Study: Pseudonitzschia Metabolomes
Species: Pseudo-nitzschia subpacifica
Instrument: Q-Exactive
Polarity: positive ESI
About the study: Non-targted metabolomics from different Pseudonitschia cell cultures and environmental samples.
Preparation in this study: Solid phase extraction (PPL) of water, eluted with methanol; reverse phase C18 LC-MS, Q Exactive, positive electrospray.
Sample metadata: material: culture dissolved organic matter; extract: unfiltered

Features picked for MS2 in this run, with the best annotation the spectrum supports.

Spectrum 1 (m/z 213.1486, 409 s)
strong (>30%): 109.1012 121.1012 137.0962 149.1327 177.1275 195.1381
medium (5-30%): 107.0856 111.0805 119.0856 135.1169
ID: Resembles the [M+H]+ spectrum of Loliolide (CC1(C)CC(O)CC2(C)OC(=O)C=C12, m/z 197.1172); the precursor differs by +CH4. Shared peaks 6, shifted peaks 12. So [M+H]+ of C12H20O3. The formula is firmer than the structure.
Annotated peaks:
- 107.0856: C8H11+
- 109.1012: C8H13+
- 111.0805: C7H11O+
- 119.0856: C9H11+ (C3H10O3 lost)
- 121.1012: C9H13+ (C3H8O3 lost)
- 135.1169: C10H15+ (C2H6O3 lost)
- 137.0962: C9H13O+ (C3H8O2 lost)
- 149.1327: C11H17+ (CH2O2 + H2O lost)
- 177.1275: C12H17O+ (2 H2O lost)
- 195.1381: C12H19O2+ (H2O lost)

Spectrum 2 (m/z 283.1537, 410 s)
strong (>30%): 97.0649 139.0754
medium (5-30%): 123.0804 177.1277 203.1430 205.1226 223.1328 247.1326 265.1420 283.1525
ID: Ion formula C15H23O5+; adduct and structure open.
Annotated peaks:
- 97.0649: C6H9O+
- 123.0804: C8H11O+
- 139.0754: C8H11O2+
- 177.1277: C12H17O+
- 203.1430: C14H19O+ (CH4O4 lost)
- 205.1226: C13H17O2+ (C2H6O3 lost)
- 223.1328: C13H19O3+ (C2H4O2 lost)
- 247.1326: C15H19O3+ (2 H2O lost)
- 283.1525: C15H23O5+ precursor

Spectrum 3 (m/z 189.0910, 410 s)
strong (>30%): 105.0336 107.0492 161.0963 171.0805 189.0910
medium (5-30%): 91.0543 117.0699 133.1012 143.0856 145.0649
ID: Ion formula C12H13O2+; adduct and structure open.
Annotated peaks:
- 91.0543: C7H7+ (C5H6O2 lost)
- 105.0336: C7H5O+ (C5H8O lost)
- 107.0492: C7H7O+ (C5H6O lost)
- 117.0699: C9H9+ (C3H4O2 lost)
- 133.1012: C10H13+ (C2O2 lost)
- 143.0856: C11H11+ (CH2O2 lost)
- 145.0649: C10H9O+ (C2H4O lost)
- 161.0963: C11H13O+ (CO lost)
- 171.0805: C12H11O+ (H2O lost)
- 189.0910: C12H13O2+ precursor

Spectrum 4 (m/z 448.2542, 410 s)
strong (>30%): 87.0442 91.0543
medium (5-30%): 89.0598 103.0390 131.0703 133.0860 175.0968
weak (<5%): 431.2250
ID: Ion C21H38NO9+, likely [M+NH4]+ of C21H34O9; structure open. Likely class: Benzene and substituted derivatives.
Annotated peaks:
- 87.0442: C4H7O2+
- 89.0598: C4H9O2+
- 91.0543: C7H7+
- 103.0390: C4H7O3+
- 131.0703: C6H11O3+
- 133.0860: C6H13O3+
- 175.0968: C8H15O4+
Ranked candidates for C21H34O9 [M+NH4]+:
- 0.29 O=C(O)COCCOCCOCCOCCOCCOCCOCc1ccccc1
- 0.09 O=C(COCCOCCOCCOCCOCCOCCO)OCc1ccccc1 (in silico)
- 0.62 other

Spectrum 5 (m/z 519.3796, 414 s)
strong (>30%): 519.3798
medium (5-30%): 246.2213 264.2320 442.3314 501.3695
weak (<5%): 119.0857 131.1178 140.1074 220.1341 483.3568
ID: Ion formula C30H51N2O5+; adduct and structure open.
Annotated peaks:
- 119.0857: C9H11+
- 131.1178: C6H15N2O+
- 140.1074: C8H14NO+
- 220.1341: C13H18NO2+
- 246.2213: C17H28N+
- 264.2320: C17H30NO+
- 442.3314: C28H44NO3+ (C2H7NO2 lost)
- 483.3568: C30H47N2O3+ (2 H2O lost)
- 501.3695: C30H49N2O4+ (H2O lost)
- 519.3798: C30H51N2O5+ precursor

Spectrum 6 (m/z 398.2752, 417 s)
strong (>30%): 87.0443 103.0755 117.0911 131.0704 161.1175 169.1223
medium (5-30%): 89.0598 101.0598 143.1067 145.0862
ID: Ion C18H40NO8+, likely [M+NH4]+ of C18H36O8; structure open.
Annotated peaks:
- 87.0443: C4H7O2+
- 89.0598: C4H9O2+
- 101.0598: C5H9O2+
- 103.0755: C5H11O2+
- 117.0911: C6H13O2+
- 131.0704: C6H11O3+
- 143.1067: C8H15O2+
- 145.0862: C7H13O3+
- 161.1175: C8H17O3+
- 169.1223: C10H17O2+

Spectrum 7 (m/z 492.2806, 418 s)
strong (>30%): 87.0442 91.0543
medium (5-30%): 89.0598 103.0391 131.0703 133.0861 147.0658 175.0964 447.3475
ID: Ion C23H42NO10+, likely [M+NH4]+ of C23H38O10; structure open. Likely class: Benzene and substituted derivatives.
Annotated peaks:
- 87.0442: C4H7O2+
- 89.0598: C4H9O2+
- 91.0543: C7H7+
- 103.0391: C4H7O3+
- 131.0703: C6H11O3+
- 133.0861: C6H13O3+
- 147.0658: C6H11O4+
- 175.0964: C8H15O4+
Ranked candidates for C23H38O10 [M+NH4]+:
- 0.18 O=C(O)COCCOCCOCCOCCOCCOCCOCCOCc1ccccc1
- 0.15 O=C(COCCOCCOCCOCCOCCOCCOCCO)OCc1ccccc1 (in silico)
- 0.67 other

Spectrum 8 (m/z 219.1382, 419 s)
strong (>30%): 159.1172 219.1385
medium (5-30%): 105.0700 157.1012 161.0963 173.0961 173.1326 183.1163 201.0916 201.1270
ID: Ion formula C14H19O2+; adduct and structure open.
Annotated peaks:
- 105.0700: C8H9+
- 157.1012: C12H13+ (C2H6O2 lost)
- 159.1172: C12H15+ (C2H4O2 lost)
- 161.0963: C11H13O+ (C3H6O lost)
- 173.0961: C12H13O+ (C2H6O lost)
- 173.1326: C13H17+ (CH2O2 lost)
- 183.1163: C14H15+ (2 H2O lost)
- 201.1270: C14H17O+ (H2O lost)
- 219.1385: C14H19O2+ precursor

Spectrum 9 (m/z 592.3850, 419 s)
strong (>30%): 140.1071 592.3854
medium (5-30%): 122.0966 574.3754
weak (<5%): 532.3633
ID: Ion formula C33H54NO8+; adduct and structure open.
Annotated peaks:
- 122.0966: C8H12N+
- 140.1071: C8H14NO+
- 532.3633: C31H50NO6+ (C2H4O2 lost)
- 574.3754: C33H52NO7+ (H2O lost)
- 592.3854: C33H54NO8+ precursor

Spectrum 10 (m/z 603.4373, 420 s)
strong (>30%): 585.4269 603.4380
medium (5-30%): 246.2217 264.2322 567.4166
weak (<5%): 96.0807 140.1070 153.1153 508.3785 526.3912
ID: Ion formula C35H59N2O6+; adduct and structure open.
Annotated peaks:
- 96.0807: C6H10N+
- 140.1070: C8H14NO+
- 246.2217: C17H28N+
- 264.2322: C17H30NO+
- 508.3785: C33H50NO3+ (C2H9NO3 lost)
- 526.3912: C33H52NO4+ (C2H7NO2 lost)
- 567.4166: C35H55N2O4+ (2 H2O lost)
- 585.4269: C35H57N2O5+ (H2O lost)
- 603.4380: C35H59N2O6+ precursor

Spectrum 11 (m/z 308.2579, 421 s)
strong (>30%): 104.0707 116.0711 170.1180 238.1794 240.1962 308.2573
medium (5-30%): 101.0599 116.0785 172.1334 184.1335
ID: Ion formula C19H34NO2+; adduct and structure open.
Annotated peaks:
- 101.0599: C5H9O2+
- 104.0707: C4H10NO2+
- 116.0711: C5H10NO2+
- 170.1180: C9H16NO2+
- 172.1334: C9H18NO2+
- 184.1335: C10H18NO2+
- 240.1962: C14H26NO2+ (C5H8 lost)
- 308.2573: C19H34NO2+ precursor

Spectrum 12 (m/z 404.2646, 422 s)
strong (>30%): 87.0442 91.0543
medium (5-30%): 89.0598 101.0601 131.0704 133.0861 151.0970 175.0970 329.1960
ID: Ion C20H38NO7+, likely [M+NH4]+ of C20H34O7; structure open. Likely class: Benzene and substituted derivatives.
Annotated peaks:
- 87.0442: C4H7O2+
- 89.0598: C4H9O2+
- 91.0543: C7H7+
- 101.0601: C5H9O2+
- 131.0704: C6H11O3+
- 133.0861: C6H13O3+
- 151.0970: C6H15O4+
- 175.0970: C8H15O4+
- 329.1960: C17H29O6+ (C3H9NO lost)

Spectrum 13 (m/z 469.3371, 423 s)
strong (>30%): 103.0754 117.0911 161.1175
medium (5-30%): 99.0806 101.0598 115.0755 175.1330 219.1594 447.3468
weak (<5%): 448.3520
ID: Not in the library, but it fragments like PPG (7) (CC(O)COC(C)COC(C)COC(C)COC(C)COC(C)COC(C)CO) offset by +44.0262 = +C2H4O. (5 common, 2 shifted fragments) Ion C23H49O9+, neutral C23H48O9. Treat the relationship as a lead only.
Annotated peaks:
- 99.0806: C6H11O+
- 101.0598: C5H9O2+
- 103.0754: C5H11O2+
- 115.0755: C6H11O2+
- 117.0911: C6H13O2+
- 161.1175: C8H17O3+
- 175.1330: C9H19O3+
- 219.1594: C11H23O4+

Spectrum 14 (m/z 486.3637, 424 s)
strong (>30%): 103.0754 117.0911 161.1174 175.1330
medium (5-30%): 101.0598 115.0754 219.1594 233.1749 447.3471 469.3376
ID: Ion C23H52NO9+, likely [M+NH4]+ of C23H48O9; structure open.
Annotated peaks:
- 101.0598: C5H9O2+
- 103.0754: C5H11O2+
- 115.0754: C6H11O2+
- 117.0911: C6H13O2+
- 161.1174: C8H17O3+
- 175.1330: C9H19O3+
- 219.1594: C11H23O4+
- 233.1749: C12H25O4+
- 469.3376: C23H49O9+ (NH3 lost)

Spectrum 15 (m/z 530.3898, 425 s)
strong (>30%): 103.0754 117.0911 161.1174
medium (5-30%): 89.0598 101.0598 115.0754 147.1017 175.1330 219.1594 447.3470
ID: Ion C25H56NO10+, likely [M+NH4]+ of C25H52O10; structure open. Likely class: Organooxygen compounds.
Annotated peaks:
- 89.0598: C4H9O2+
- 101.0598: C5H9O2+
- 103.0754: C5H11O2+
- 115.0754: C6H11O2+
- 117.0911: C6H13O2+
- 147.1017: C7H15O3+
- 161.1174: C8H17O3+
- 175.1330: C9H19O3+
- 219.1594: C11H23O4+
Ranked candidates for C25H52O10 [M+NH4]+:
- 0.13 CC(CO)OCC(C)OCC(C)OCC(C)OCC(C)OCC(C)OCC(C)OCCOCCO (in silico)
- 0.87 other

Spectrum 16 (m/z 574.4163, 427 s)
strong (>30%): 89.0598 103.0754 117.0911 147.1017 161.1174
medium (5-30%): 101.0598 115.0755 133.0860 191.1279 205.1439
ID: Ion C27H60NO11+, likely [M+NH4]+ of C27H56O11; structure open. Likely class: Organooxygen compounds.
Annotated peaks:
- 89.0598: C4H9O2+
- 101.0598: C5H9O2+
- 103.0754: C5H11O2+
- 115.0755: C6H11O2+
- 117.0911: C6H13O2+
- 133.0860: C6H13O3+
- 147.1017: C7H15O3+
- 161.1174: C8H17O3+
- 191.1279: C9H19O4+
- 205.1439: C10H21O4+

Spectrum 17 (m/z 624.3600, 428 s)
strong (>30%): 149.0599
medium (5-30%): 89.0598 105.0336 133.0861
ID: Ion C29H54NO13+, likely [M+NH4]+ of C29H50O13; structure open.
Annotated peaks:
- 89.0598: C4H9O2+
- 105.0336: C7H5O+
- 133.0861: C6H13O3+
- 149.0599: C9H9O2+
Ranked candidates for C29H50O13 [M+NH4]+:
- 0.21 O=C(OCCOCCOCCOCCOCCOCCOCCOCCOCCOCCOCCO)c1ccccc1 (in silico)
- 0.79 other

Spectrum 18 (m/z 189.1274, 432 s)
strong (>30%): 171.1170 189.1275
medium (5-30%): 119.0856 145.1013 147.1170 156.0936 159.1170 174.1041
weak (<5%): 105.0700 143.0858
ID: Ion formula C13H17O+; adduct and structure open.
Annotated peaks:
- 105.0700: C8H9+ (C5H8O lost)
- 119.0856: C9H11+ (C4H6O lost)
- 143.0858: C11H11+ (C2H6O lost)
- 145.1013: C11H13+ (C2H4O lost)
- 147.1170: C11H15+ (C2H2O lost)
- 156.0936: C12H12+•
- 159.1170: C12H15+ (CH2O lost)
- 171.1170: C13H15+ (H2O lost)
- 189.1275: C13H17O+ precursor

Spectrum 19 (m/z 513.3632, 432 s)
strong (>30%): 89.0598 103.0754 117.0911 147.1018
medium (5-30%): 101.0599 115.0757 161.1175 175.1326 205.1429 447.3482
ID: Ion C25H53O10+, likely [M+H]+ of C25H52O10; structure open.
Annotated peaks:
- 89.0598: C4H9O2+
- 101.0599: C5H9O2+
- 103.0754: C5H11O2+
- 115.0757: C6H11O2+
- 117.0911: C6H13O2+
- 147.1018: C7H15O3+
- 161.1175: C8H17O3+
- 175.1326: C9H19O3+
- 205.1429: C10H21O4+

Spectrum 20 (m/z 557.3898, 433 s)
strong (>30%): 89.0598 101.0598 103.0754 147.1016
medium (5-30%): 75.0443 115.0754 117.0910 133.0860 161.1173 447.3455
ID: Ion C27H57O11+, likely [M+H]+ of C27H56O11; structure open. Likely class: Organooxygen compounds.
Annotated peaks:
- 75.0443: C3H7O2+
- 89.0598: C4H9O2+
- 101.0598: C5H9O2+
- 103.0754: C5H11O2+
- 115.0754: C6H11O2+
- 117.0910: C6H13O2+
- 133.0860: C6H13O3+
- 147.1016: C7H15O3+
- 161.1173: C8H17O3+

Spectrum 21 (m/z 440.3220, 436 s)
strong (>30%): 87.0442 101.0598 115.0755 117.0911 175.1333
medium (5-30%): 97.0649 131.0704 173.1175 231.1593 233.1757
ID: Ion C21H46NO8+, likely [M+NH4]+ of C21H42O8; structure open.
Annotated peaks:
- 87.0442: C4H7O2+
- 97.0649: C6H9O+
- 101.0598: C5H9O2+
- 115.0755: C6H11O2+
- 117.0911: C6H13O2+
- 131.0704: C6H11O3+
- 173.1175: C9H17O3+
- 175.1333: C9H19O3+
- 231.1593: C12H23O4+
- 233.1757: C12H25O4+
Ranked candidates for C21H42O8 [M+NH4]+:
- 0.13 CC(O)COC(C)COC(C)COC(C)COC(C)COC(C)COCC1CO1 (in silico)
- 0.87 other

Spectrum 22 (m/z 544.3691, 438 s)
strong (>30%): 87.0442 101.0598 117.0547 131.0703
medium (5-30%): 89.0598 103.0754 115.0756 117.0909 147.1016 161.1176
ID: Ion C25H54NO11+, likely [M+NH4]+ of C25H50O11; structure open.
Annotated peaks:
- 87.0442: C4H7O2+
- 89.0598: C4H9O2+
- 101.0598: C5H9O2+
- 103.0754: C5H11O2+
- 115.0756: C6H11O2+
- 117.0547: C5H9O3+
- 117.0909: C6H13O2+
- 131.0703: C6H11O3+
- 147.1016: C7H15O3+
- 161.1176: C8H17O3+

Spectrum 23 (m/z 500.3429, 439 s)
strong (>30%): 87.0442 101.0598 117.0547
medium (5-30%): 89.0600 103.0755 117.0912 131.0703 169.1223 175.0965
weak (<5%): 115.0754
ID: Ion formula C23H50NO10+; adduct and structure open. Possibly formed in the source.
Annotated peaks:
- 87.0442: C4H7O2+
- 89.0600: C4H9O2+
- 101.0598: C5H9O2+
- 103.0755: C5H11O2+
- 115.0754: C6H11O2+
- 117.0547: C5H9O3+
- 117.0912: C6H13O2+
- 131.0703: C6H11O3+
- 169.1223: C10H17O2+
- 175.0965: C8H15O4+

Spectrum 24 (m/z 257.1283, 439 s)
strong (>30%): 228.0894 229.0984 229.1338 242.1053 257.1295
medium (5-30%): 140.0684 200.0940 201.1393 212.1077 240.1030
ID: Ion formula C15H17N2O2+; adduct and structure open.
Annotated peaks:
- 200.0940: C12H12N2O+•
- 201.1393: C13H17N2+ (C2O2 lost)
- 212.1077: C14H14NO+ (CH3NO lost)
- 228.0894: C13H12N2O2+•
- 229.1338: C14H17N2O+ (CO lost)
- 240.1030: C15H14NO2+ (NH3 lost)
- 242.1053: C14H14N2O2+•
- 257.1295: C15H17N2O2+ precursor

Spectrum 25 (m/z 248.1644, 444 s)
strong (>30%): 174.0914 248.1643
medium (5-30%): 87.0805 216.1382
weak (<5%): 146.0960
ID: Ion C15H22NO2+, likely [M+H]+ of C15H21NO2; structure open.
Annotated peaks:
- 87.0805: C5H11O+
- 146.0960: C10H12N+
- 174.0914: C11H12NO+ (C4H10O lost)
- 216.1382: C14H18NO+ (CH4O lost)
- 248.1643: C15H22NO2+ precursor

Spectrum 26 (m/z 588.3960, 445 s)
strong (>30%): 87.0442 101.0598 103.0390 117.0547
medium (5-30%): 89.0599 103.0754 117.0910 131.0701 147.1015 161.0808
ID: Ion C27H58NO12+, likely [M+NH4]+ of C27H54O12; structure open. Likely class: Carboxylic acids and derivatives.
Annotated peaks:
- 87.0442: C4H7O2+
- 89.0599: C4H9O2+
- 101.0598: C5H9O2+
- 103.0390: C4H7O3+
- 103.0754: C5H11O2+
- 117.0547: C5H9O3+
- 117.0910: C6H13O2+
- 131.0701: C6H11O3+
- 147.1015: C7H15O3+
- 161.0808: C7H13O4+
Ranked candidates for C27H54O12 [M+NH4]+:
- 0.04 CCOCCOCCOCCOCCOCCOCCOCCOCCOCCOCCC(=O)OC(C)(C)C
- 0.04 CCCCCCOCCOCCOCCOCCOCCOCCOCCOCCOCCOCC(=O)OC
- 0.03 CCC(C)COCCOCCOCCOCCOCCOCCOCCOCCOCCOCCC(=O)OC
- 0.03 CCCCOCCOCCOCCOCCOCCOCCOCCOCCOCCOCCC(=O)OCC
- 0.86 other

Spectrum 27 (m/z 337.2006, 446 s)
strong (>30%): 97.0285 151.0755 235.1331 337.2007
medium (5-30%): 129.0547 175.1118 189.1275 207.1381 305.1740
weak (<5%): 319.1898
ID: Ion C19H29O5+, likely [M+H]+ of C19H28O5; structure open.
Annotated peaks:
- 97.0285: C5H5O2+
- 129.0547: C6H9O3+
- 151.0755: C9H11O2+
- 175.1118: C12H15O+
- 189.1275: C13H17O+
- 207.1381: C13H19O2+
- 235.1331: C14H19O3+
- 305.1740: C18H25O4+ (CH4O lost)
- 319.1898: C19H27O4+ (H2O lost)
- 337.2007: C19H29O5+ precursor

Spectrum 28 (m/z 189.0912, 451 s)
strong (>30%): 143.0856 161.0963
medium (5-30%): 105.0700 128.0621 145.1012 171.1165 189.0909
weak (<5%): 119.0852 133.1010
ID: Ion formula C12H13O2+; adduct and structure open.
Annotated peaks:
- 105.0700: C8H9+ (C4H4O2 lost)
- 119.0852: C9H11+ (C3H2O2 lost)
- 133.1010: C10H13+ (C2O2 lost)
- 143.0856: C11H11+ (CH2O2 lost)
- 145.1012: C11H13+ (CO2 lost)
- 161.0963: C11H13O+ (CO lost)
- 189.0909: C12H13O2+ precursor

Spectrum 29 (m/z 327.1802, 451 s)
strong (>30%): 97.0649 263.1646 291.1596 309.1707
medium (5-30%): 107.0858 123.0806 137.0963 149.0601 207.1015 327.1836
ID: Ion formula C17H27O6+; adduct and structure open.
Annotated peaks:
- 97.0649: C6H9O+
- 107.0858: C8H11+
- 123.0806: C8H11O+
- 137.0963: C9H13O+
- 149.0601: C9H9O2+
- 207.1015: C12H15O3+
- 263.1646: C16H23O3+ (CH2O2 + H2O lost)
- 291.1596: C17H23O4+ (2 H2O lost)
- 309.1707: C17H25O5+ (H2O lost)
- 327.1836: C17H27O6+ precursor

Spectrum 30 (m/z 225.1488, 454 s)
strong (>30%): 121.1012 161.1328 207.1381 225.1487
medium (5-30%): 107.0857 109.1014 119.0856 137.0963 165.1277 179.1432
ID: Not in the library, but it fragments like Walleminone (C=C1CC(O)C(O)C(C)C(=O)CC2C1CC2(C)C) offset by -28.0313 = -C2H4. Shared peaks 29, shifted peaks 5. That gives C13H20O3 ([M+H]+). The scaffold is a hypothesis.
Annotated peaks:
- 107.0857: C8H11+
- 109.1014: C8H13+
- 119.0856: C9H11+
- 121.1012: C9H13+
- 137.0963: C9H13O+ (C4H8O2 lost)
- 161.1328: C12H17+ (CH2O2 + H2O lost)
- 179.1432: C12H19O+ (CH2O2 lost)
- 207.1381: C13H19O2+ (H2O lost)
- 225.1487: C13H21O3+ precursor
